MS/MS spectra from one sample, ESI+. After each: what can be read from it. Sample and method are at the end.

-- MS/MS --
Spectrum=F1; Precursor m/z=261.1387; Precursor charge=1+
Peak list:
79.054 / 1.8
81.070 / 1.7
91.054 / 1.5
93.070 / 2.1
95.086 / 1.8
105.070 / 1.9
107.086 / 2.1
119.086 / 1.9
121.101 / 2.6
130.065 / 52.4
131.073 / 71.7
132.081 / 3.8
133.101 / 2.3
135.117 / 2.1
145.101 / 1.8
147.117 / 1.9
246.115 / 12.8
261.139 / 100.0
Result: Composition C18H17N2+; not identified further. Retention 5.6 min.
Fragment ions: m/z 130.065 C9H8N+; m/z 131.073 C9H9N+•; m/z 132.081 C9H10N+; m/z 246.115 C17H14N2+•; m/z 261.139 C18H17N2+ (precursor)

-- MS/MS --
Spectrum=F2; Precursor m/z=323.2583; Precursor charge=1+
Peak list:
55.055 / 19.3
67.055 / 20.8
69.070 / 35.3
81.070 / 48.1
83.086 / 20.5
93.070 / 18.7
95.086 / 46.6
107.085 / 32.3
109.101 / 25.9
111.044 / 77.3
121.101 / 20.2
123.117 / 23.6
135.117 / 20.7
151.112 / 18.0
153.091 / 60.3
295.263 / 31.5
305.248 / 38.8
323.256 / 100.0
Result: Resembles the [M+H-H2O]+ spectrum of FA 18:1 (m/z 265.2526); the precursor differs by +C2H2O2. Ion formula C20H35O3+. The formula is firmer than the structure. Retention 6.2 min.
Fragment ions: m/z 55.055 C4H7+; m/z 67.055 C5H7+; m/z 69.070 C5H9+; m/z 81.070 C6H9+; m/z 83.086 C6H11+; m/z 93.070 C7H9+; m/z 95.086 C7H11+; m/z 107.085 C8H11+; m/z 109.101 C8H13+; m/z 111.044 C6H7O2+; m/z 123.117 C9H15+; m/z 153.091 C9H13O2+; m/z 305.248 C20H33O2+; m/z 323.256 C20H35O3+ (precursor)

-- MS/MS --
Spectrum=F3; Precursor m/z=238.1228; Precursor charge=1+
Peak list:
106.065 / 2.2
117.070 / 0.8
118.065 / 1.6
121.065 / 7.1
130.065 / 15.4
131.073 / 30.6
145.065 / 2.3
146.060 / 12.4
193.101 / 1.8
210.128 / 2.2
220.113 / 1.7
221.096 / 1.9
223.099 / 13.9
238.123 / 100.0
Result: C16H16NO+; most likely C16H15NO as [M+H]+. No structure assigned. Retention 5.9 min.
Fragment ions: m/z 106.065 C7H8N+; m/z 118.065 C8H8N+; m/z 121.065 C8H9O+; m/z 130.065 C9H8N+; m/z 131.073 C9H9N+•; m/z 145.065 C10H9O+; m/z 146.060 C9H8NO+; m/z 193.101 C15H13+; m/z 210.128 C15H16N+; m/z 220.113 C16H14N+; m/z 221.096 C16H13O+; m/z 223.099 C15H13NO+•; m/z 238.123 C16H16NO+ (precursor)

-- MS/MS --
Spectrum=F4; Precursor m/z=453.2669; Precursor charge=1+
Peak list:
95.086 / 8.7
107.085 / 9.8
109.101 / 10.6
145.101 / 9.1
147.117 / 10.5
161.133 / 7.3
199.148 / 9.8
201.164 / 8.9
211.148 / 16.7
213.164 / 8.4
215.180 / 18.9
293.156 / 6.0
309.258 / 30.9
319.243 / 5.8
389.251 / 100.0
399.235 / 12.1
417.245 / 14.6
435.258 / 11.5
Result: Best ion formula, uncertain: C25H41O5S+. Retention 5.4 min.
Fragment ions: m/z 95.086 C7H11+; m/z 107.085 C8H11+; m/z 109.101 C8H13+; m/z 161.133 C12H17+; m/z 199.148 C15H19+; m/z 201.164 C15H21+; m/z 211.148 C16H19+; m/z 213.164 C16H21+; m/z 215.180 C16H23+; m/z 293.156 C17H25O2S+; m/z 309.258 C23H33+; m/z 319.243 C24H31+; m/z 389.251 C24H37O2S+; m/z 399.235 C25H35O2S+; m/z 417.245 C25H37O3S+; m/z 435.258 C25H39O4S+

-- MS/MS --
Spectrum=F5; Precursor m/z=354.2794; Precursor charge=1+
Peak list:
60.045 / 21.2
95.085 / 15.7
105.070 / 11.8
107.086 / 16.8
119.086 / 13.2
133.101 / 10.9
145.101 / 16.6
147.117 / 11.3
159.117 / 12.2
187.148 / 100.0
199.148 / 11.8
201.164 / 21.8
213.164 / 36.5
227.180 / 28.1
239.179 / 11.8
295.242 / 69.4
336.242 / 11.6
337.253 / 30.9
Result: Best ion formula, uncertain: C24H36NO+. Retention 5.6 min.
Fragment ions: m/z 60.045 C2H6NO+; m/z 95.085 C7H11+; m/z 105.070 C8H9+; m/z 107.086 C8H11+; m/z 119.086 C9H11+; m/z 159.117 C12H15+; m/z 187.148 C14H19+; m/z 199.148 C15H19+; m/z 201.164 C15H21+; m/z 213.164 C16H21+; m/z 227.180 C17H23+; m/z 239.179 C18H23+; m/z 295.242 C22H31+; m/z 337.253 C24H33O+

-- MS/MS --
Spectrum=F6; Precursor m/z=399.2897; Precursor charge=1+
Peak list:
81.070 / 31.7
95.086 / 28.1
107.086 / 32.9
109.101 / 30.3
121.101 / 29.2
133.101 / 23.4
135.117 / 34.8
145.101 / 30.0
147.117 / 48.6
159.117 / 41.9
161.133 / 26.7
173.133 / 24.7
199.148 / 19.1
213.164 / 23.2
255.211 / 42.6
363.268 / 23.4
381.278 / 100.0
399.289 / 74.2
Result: Level 3: related to the [M+H-2H2O]+ ion of Lithocholic acid, CC(CCC(=O)O)C1CCC2C3CCC4CC(O)CCC4(C)C3CCC12C, with +C2H2O2 (+58.0055 Da). That gives C26H39O3+. The scaffold is a hypothesis. Retention 5.5 min.
Fragment ions: m/z 81.070 C6H9+; m/z 95.086 C7H11+; m/z 107.086 C8H11+; m/z 109.101 C8H13+; m/z 159.117 C12H15+; m/z 161.133 C12H17+; m/z 173.133 C13H17+; m/z 199.148 C15H19+; m/z 213.164 C16H21+; m/z 255.211 C19H27+; m/z 381.278 C26H37O2+; m/z 399.289 C26H39O3+ (precursor)

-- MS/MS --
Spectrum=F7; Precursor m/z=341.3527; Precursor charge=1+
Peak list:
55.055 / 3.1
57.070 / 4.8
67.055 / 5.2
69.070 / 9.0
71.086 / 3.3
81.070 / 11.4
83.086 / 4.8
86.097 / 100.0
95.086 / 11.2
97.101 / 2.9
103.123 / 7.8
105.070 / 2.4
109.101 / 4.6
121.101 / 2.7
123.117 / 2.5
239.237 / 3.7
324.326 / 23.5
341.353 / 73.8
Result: C21H45N2O+; most likely C21H44N2O as [M+H]+. No structure assigned. Likely class: Fatty Acyls. Retention 6.4 min.
Candidates for C21H44N2O [M+H]+, with the chance of each: N-(5-aminopentyl)hexadecanamide, CCCCCCCCCCCCCCCC(=O)NCCCCCN (in silico): 0.11; something else: 0.89
Fragment ions: m/z 57.070 C4H9+; m/z 67.055 C5H7+; m/z 69.070 C5H9+; m/z 81.070 C6H9+; m/z 83.086 C6H11+; m/z 86.097 C5H12N+; m/z 95.086 C7H11+; m/z 103.123 C5H15N2+; m/z 109.101 C8H13+; m/z 324.326 C21H42NO+; m/z 341.353 C21H45N2O+ (precursor)

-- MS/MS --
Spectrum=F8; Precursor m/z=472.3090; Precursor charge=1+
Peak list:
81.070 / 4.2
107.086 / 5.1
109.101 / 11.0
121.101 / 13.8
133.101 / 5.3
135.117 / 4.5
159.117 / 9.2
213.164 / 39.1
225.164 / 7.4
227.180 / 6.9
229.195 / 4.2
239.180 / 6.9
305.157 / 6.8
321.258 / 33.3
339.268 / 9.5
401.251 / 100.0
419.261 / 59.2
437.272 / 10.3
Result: C25H46NO5S+; most likely C25H42O5S as [M+NH4]+. No structure assigned. Retention 5.8 min.
Fragment ions: m/z 81.070 C6H9+; m/z 107.086 C8H11+; m/z 109.101 C8H13+; m/z 159.117 C12H15+; m/z 213.164 C16H21+; m/z 225.164 C17H21+; m/z 227.180 C17H23+; m/z 229.195 C17H25+; m/z 239.180 C18H23+; m/z 321.258 C24H33+; m/z 339.268 C24H35O+; m/z 401.251 C25H37O2S+; m/z 419.261 C25H39O3S+; m/z 437.272 C25H41O4S+

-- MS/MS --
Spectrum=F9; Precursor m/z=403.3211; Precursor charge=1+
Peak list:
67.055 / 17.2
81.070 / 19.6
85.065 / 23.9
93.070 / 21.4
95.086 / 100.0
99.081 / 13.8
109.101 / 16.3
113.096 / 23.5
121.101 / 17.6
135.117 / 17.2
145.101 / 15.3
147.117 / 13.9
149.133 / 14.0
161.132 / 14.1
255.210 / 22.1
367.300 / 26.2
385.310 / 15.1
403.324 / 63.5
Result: Not annotated. Retention 6.1 min.

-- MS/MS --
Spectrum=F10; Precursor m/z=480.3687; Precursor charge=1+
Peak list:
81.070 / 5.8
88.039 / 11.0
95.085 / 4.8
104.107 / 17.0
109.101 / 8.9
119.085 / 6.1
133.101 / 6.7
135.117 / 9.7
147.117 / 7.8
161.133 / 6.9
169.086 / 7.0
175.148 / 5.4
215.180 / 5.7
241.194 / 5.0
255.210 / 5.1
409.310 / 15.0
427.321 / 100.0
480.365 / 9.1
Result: Composition C28H50NO5+; not identified further. Retention 6.1 min.
Fragment ions: m/z 81.070 C6H9+; m/z 95.085 C7H11+; m/z 109.101 C8H13+; m/z 119.085 C9H11+; m/z 161.133 C12H17+; m/z 169.086 C9H13O3+; m/z 175.148 C13H19+; m/z 215.180 C16H23+; m/z 255.210 C19H27+; m/z 409.310 C28H41O2+; m/z 427.321 C28H43O3+; m/z 480.365 C28H50NO5+ (precursor)

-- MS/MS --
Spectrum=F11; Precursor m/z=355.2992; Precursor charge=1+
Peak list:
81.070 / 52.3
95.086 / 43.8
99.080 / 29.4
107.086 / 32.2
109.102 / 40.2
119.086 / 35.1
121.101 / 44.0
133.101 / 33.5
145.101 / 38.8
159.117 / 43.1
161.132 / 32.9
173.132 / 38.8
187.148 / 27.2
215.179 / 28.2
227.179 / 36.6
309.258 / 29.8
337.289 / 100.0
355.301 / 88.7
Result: Composition C25H39O+; not identified further. Retention 6.5 min.
Candidates for C25H42O3 [M+H-2H2O]+, with the chance of each: CC(=O)CCC(C)C1CCC2C3C(O)CC4CC(O)CCC4(C)C3CCC12C: 0.08; CC(=O)CCC(C)C1CCC2C3CCC4CC(O)CCC4(C)C3CC(O)C12C (in silico): 0.07; CC(CO)CCC1CC2C(CC3C2CCC2C3CCC3CC(O)CCC32C)O1: 0.06; CC(=O)CCC(C)C1CCC2C3CC(O)C4CC(O)CCC4(C)C3CCC12C: 0.03; something else: 0.76
Fragment ions: m/z 81.070 C6H9+; m/z 95.086 C7H11+; m/z 99.080 C6H11O+; m/z 107.086 C8H11+; m/z 109.102 C8H13+; m/z 119.086 C9H11+; m/z 159.117 C12H15+; m/z 161.132 C12H17+; m/z 173.132 C13H17+; m/z 187.148 C14H19+; m/z 215.179 C16H23+; m/z 227.179 C17H23+; m/z 309.258 C23H33+; m/z 337.289 C25H37+; m/z 355.301 C25H39O+ (precursor)

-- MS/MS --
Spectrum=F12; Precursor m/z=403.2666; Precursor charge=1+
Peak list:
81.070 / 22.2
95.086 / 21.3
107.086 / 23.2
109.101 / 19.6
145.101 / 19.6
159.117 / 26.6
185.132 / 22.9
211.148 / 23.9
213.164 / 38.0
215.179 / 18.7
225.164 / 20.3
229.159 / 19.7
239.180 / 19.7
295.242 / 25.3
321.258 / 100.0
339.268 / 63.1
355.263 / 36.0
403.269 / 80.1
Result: Unknown. Retention 5.5 min.

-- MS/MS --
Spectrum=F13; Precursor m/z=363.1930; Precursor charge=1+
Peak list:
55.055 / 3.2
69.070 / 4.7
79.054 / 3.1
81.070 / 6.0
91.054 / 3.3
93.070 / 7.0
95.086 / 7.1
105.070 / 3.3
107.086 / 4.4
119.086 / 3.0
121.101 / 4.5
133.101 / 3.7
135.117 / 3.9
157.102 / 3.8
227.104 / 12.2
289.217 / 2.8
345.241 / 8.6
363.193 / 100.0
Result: Composition C22H28NaO3+; not identified further. This ion alone may not settle the call. Retention 6.0 min.
Fragment ions: m/z 55.055 C4H7+; m/z 69.070 C5H9+; m/z 79.054 C6H7+; m/z 81.070 C6H9+; m/z 91.054 C7H7+; m/z 93.070 C7H9+; m/z 95.086 C7H11+; m/z 105.070 C8H9+; m/z 107.086 C8H11+; m/z 119.086 C9H11+; m/z 157.102 C12H13+; m/z 227.104 C13H16NaO2+; m/z 363.193 C22H28NaO3+ (precursor)

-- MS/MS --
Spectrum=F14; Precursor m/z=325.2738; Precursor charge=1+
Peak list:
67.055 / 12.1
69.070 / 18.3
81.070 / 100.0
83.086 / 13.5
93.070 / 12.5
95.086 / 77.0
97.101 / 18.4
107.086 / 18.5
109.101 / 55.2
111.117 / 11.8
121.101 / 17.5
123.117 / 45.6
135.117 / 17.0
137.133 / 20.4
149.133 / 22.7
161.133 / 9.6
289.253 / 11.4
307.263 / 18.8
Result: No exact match. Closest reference: FA 20:2 ([M+H]+ 309.2788), shifted by +15.9949 (+O). Likely C20H36O3, observed as [M+H]+. Most simply an extra oxygen (hydroxylated or oxidized form), position undetermined. The link is tentative. Retention 5.6 min.
Fragment ions: m/z 67.055 C5H7+; m/z 81.070 C6H9+; m/z 83.086 C6H11+; m/z 93.070 C7H9+; m/z 95.086 C7H11+; m/z 97.101 C7H13+; m/z 107.086 C8H11+; m/z 109.101 C8H13+; m/z 111.117 C8H15+; m/z 123.117 C9H15+; m/z 137.133 C10H17+; m/z 149.133 C11H17+; m/z 161.133 C12H17+; m/z 289.253 C20H33O+; m/z 307.263 C20H35O2+

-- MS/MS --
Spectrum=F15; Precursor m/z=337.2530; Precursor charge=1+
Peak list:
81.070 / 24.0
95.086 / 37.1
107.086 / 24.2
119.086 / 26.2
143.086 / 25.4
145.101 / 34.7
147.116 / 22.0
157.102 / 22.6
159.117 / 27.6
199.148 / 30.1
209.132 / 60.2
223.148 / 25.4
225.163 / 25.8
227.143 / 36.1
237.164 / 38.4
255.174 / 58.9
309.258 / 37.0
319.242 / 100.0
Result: Not annotated. Retention 5.5 min.

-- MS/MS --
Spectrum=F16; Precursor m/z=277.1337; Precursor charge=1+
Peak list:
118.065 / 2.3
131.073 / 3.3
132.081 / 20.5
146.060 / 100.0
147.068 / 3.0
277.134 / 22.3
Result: Composition C18H17N2O+; not identified further. Retention 6.2 min.
Fragment ions: m/z 132.081 C9H10N+; m/z 146.060 C9H8NO+; m/z 277.134 C18H17N2O+ (precursor)

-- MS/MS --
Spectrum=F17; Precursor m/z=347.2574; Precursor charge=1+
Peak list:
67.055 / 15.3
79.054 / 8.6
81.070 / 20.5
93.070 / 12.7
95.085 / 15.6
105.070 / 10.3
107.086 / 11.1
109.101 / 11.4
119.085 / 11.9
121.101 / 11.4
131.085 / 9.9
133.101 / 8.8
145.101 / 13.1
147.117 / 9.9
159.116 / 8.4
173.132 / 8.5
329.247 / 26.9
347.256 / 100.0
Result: No annotation. Retention 6.2 min.

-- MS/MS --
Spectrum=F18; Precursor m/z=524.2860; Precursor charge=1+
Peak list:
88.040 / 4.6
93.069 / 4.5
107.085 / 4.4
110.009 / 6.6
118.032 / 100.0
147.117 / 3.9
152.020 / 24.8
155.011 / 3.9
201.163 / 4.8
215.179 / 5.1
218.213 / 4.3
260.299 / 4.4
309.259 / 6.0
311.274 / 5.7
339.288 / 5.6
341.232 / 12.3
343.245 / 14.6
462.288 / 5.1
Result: No confident match or formula. Retention 6.3 min.

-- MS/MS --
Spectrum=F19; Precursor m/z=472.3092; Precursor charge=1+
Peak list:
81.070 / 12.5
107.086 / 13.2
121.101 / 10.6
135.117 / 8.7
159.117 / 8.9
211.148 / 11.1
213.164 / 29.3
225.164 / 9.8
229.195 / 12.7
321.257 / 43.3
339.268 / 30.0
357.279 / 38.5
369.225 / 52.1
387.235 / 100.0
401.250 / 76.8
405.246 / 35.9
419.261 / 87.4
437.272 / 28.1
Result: Composition C25H46NO5S+; not identified further. Retention 6.3 min.
Fragment ions: m/z 81.070 C6H9+; m/z 107.086 C8H11+; m/z 159.117 C12H15+; m/z 211.148 C16H19+; m/z 213.164 C16H21+; m/z 225.164 C17H21+; m/z 229.195 C17H25+; m/z 321.257 C24H33+; m/z 339.268 C24H35O+; m/z 357.279 C24H37O2+; m/z 369.225 C24H33OS+; m/z 387.235 C24H35O2S+; m/z 401.250 C25H37O2S+; m/z 405.246 C24H37O3S+; m/z 419.261 C25H39O3S+; m/z 437.272 C25H41O4S+

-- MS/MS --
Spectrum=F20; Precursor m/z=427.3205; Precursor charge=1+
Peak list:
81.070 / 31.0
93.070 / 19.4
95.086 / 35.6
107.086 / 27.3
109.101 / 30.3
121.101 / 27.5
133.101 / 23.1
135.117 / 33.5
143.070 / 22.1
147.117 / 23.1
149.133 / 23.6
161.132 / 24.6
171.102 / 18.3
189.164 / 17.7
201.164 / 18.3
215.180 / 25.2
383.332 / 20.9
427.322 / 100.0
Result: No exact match. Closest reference: 24-oxocholesterol (LMST01010133), CC(C)C(=O)CCC(C)C1CCC2C3CC=C4CC(O)CCC4(C)C3CCC12C ([M+H-H2O]+ 383.3308), shifted by +43.9898 (+CO2). That gives C28H43O3+. Reads as a carboxyl group added. The formula is firmer than the structure. Retention 5.6 min.
Fragment ions: m/z 81.070 C6H9+; m/z 93.070 C7H9+; m/z 95.086 C7H11+; m/z 107.086 C8H11+; m/z 109.101 C8H13+; m/z 149.133 C11H17+; m/z 161.132 C12H17+; m/z 171.102 C9H15O3+; m/z 189.164 C14H21+; m/z 201.164 C15H21+; m/z 215.180 C16H23+; m/z 383.332 C27H43O+; m/z 427.322 C28H43O3+ (precursor)

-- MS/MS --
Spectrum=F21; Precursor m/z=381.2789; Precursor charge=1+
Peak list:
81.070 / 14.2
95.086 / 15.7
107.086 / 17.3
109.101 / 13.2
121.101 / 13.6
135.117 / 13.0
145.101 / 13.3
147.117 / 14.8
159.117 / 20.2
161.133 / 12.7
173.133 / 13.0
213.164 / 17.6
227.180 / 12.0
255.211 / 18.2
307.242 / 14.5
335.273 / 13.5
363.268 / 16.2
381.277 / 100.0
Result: Not annotated. Retention 5.5 min.

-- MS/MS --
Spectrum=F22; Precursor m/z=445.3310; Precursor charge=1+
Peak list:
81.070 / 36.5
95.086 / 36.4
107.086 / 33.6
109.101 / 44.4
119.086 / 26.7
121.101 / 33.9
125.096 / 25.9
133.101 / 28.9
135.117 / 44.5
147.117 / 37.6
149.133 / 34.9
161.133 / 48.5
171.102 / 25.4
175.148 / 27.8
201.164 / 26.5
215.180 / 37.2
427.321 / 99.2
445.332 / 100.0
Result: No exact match. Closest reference: ChenoDeoxyCholic acid, CC(CCC(=O)O)C1CCC2C3C(O)CC4CC(O)CCC4(C)C3CCC12C ([M+H-H2O]+ 375.2894), shifted by +70.0419 (+C4H6O). Ion formula C28H45O4+. The link is tentative. Retention 5.6 min.
Fragment ions: m/z 81.070 C6H9+; m/z 95.086 C7H11+; m/z 107.086 C8H11+; m/z 109.101 C8H13+; m/z 119.086 C9H11+; m/z 149.133 C11H17+; m/z 161.133 C12H17+; m/z 171.102 C9H15O3+; m/z 175.148 C13H19+; m/z 201.164 C15H21+; m/z 215.180 C16H23+; m/z 427.321 C28H43O3+; m/z 445.332 C28H45O4+ (precursor)

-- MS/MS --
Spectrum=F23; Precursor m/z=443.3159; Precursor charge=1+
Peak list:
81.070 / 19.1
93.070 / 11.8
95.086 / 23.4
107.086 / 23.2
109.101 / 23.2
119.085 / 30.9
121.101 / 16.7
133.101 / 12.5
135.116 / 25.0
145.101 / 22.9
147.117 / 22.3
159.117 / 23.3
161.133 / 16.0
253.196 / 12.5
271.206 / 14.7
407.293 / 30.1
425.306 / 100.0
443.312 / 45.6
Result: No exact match. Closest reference: Muricholic acid, CC(CCC(=O)O)C1CCC2C3C(O)C(O)C4CC(O)CCC4(C)C3CCC12C ([M+H-2H2O]+ 373.2737), shifted by +70.0419 (+C4H6O). Ion formula C28H43O4+. Treat the relationship as a lead only. Retention 6.1 min.
Fragment ions: m/z 81.070 C6H9+; m/z 93.070 C7H9+; m/z 95.086 C7H11+; m/z 107.086 C8H11+; m/z 109.101 C8H13+; m/z 119.085 C9H11+; m/z 159.117 C12H15+; m/z 161.133 C12H17+; m/z 407.293 C28H39O2+; m/z 425.306 C28H41O3+; m/z 443.312 C28H43O4+ (precursor)

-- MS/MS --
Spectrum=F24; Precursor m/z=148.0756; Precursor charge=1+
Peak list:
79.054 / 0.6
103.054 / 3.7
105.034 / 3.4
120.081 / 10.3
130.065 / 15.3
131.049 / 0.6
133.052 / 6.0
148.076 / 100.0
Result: 3-methyl-2-oxindole, C9H9NO, [M+H]+, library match (level 2). SMILES c1ccc2c(c1)N=C(O)C2C Ambiguous: Cc1c(O)[nH]c2ccccc12 fits too. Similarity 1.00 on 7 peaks. Retention 5.6 min.
Fragment ions: m/z 79.054 C6H7+; m/z 103.054 C8H7+; m/z 105.034 C7H5O+; m/z 120.081 C8H10N+; m/z 130.065 C9H8N+; m/z 131.049 C9H7O+; m/z 133.052 C8H7NO+•; m/z 148.076 C9H10NO+ (precursor)

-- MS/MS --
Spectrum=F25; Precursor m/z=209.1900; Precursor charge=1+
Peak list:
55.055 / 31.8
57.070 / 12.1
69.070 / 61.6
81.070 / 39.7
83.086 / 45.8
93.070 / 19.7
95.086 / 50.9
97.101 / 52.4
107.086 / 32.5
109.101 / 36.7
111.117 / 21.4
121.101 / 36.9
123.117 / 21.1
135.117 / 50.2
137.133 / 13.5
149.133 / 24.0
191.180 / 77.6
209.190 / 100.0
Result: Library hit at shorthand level: FA 14:1 | C14H26O2 | [M+H-H2O]+. Double-bond position and branching are not determined. Retention 5.7 min.
Fragment ions: m/z 81.070 C6H9+; m/z 83.086 C6H11+; m/z 93.070 C7H9+; m/z 95.086 C7H11+; m/z 97.101 C7H13+; m/z 107.086 C8H11+; m/z 109.101 C8H13+; m/z 111.117 C8H15+; m/z 123.117 C9H15+; m/z 137.133 C10H17+; m/z 149.133 C11H17+; m/z 191.180 C14H23+; m/z 209.190 C14H25O+ (precursor)

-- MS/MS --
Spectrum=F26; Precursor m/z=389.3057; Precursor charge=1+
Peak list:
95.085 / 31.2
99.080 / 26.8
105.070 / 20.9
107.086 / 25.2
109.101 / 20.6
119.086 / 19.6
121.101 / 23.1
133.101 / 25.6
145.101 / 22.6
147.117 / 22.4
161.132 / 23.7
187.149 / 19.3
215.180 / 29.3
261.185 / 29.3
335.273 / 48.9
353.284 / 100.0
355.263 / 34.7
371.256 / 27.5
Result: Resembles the [M+H-H2O]+ spectrum of cholic acid (CC(CCC(=O)O)C1CCC2C3C(O)CC4CC(O)CCC4(C)C3CC(O)C12C, m/z 391.2843); the precursor differs by +CH2 -O. That gives C25H41O3+. Treat the relationship as a lead only. Retention 6.1 min.
Fragment ions: m/z 95.085 C7H11+; m/z 99.080 C6H11O+; m/z 105.070 C8H9+; m/z 107.086 C8H11+; m/z 109.101 C8H13+; m/z 119.086 C9H11+; m/z 161.132 C12H17+; m/z 187.149 C14H19+; m/z 215.180 C16H23+; m/z 335.273 C25H35+; m/z 353.284 C25H37O+; m/z 355.263 C24H35O2+

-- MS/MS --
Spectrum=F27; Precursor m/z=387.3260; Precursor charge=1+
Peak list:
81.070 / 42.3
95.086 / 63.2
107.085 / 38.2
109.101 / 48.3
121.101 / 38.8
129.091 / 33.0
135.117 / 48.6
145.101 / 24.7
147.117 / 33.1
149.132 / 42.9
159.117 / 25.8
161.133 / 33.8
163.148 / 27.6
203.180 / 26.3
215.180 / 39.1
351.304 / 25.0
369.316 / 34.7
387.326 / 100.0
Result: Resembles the [M+H-H2O]+ spectrum of 24(S)-hydroxycholesterol (CC(C)C(O)CCC(C)C1CCC2C3CC=C4CC(O)CCC4(C)C3CCC12C, m/z 385.3465); the precursor differs by +O -CH2. Ion formula C26H43O2+. The formula is firmer than the structure. Retention 5.6 min.
Fragment ions: m/z 81.070 C6H9+; m/z 95.086 C7H11+; m/z 107.085 C8H11+; m/z 109.101 C8H13+; m/z 129.091 C7H13O2+; m/z 149.132 C11H17+; m/z 159.117 C12H15+; m/z 161.133 C12H17+; m/z 163.148 C12H19+; m/z 203.180 C15H23+; m/z 215.180 C16H23+; m/z 369.316 C26H41O+; m/z 387.326 C26H43O2+ (precursor)

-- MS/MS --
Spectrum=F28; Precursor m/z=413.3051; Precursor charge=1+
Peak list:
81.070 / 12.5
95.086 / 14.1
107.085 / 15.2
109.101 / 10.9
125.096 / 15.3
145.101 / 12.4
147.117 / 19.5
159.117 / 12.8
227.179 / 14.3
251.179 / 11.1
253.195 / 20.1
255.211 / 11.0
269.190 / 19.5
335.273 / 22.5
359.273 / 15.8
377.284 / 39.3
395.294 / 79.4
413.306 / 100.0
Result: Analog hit: 5beta-Bufol | CC(CCCC(C)(O)CO)C1CCC2C3C(O)CC4CC(O)CCC4(C)C3CC(O)C12C | [M+H-2H2O]+ | delta -4.0313 | -H4. Ion formula C27H41O3+. The formula is firmer than the structure. Retention 6.3 min.
Fragment ions: m/z 95.086 C7H11+; m/z 107.085 C8H11+; m/z 109.101 C8H13+; m/z 159.117 C12H15+; m/z 227.179 C17H23+; m/z 251.179 C19H23+; m/z 253.195 C19H25+; m/z 255.211 C19H27+; m/z 269.190 C19H25O+; m/z 359.273 C27H35+; m/z 377.284 C27H37O+; m/z 395.294 C27H39O2+; m/z 413.306 C27H41O3+ (precursor)

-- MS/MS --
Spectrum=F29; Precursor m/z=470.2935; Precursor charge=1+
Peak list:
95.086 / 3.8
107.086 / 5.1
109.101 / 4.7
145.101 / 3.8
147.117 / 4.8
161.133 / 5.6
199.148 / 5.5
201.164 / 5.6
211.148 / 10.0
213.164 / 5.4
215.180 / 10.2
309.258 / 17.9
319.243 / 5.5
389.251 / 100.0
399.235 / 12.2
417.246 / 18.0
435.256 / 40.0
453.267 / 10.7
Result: Best ion formula, uncertain: C25H44NO5S+. Retention 5.4 min.
Fragment ions: m/z 107.086 C8H11+; m/z 109.101 C8H13+; m/z 161.133 C12H17+; m/z 199.148 C15H19+; m/z 201.164 C15H21+; m/z 211.148 C16H19+; m/z 213.164 C16H21+; m/z 215.180 C16H23+; m/z 309.258 C23H33+; m/z 319.243 C24H31+; m/z 389.251 C24H37O2S+; m/z 399.235 C25H35O2S+; m/z 417.246 C25H37O3S+; m/z 435.256 C25H39O4S+; m/z 453.267 C25H41O5S+

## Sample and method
Source given for the study: environmental samples
Instrument: Q Exactive
Method: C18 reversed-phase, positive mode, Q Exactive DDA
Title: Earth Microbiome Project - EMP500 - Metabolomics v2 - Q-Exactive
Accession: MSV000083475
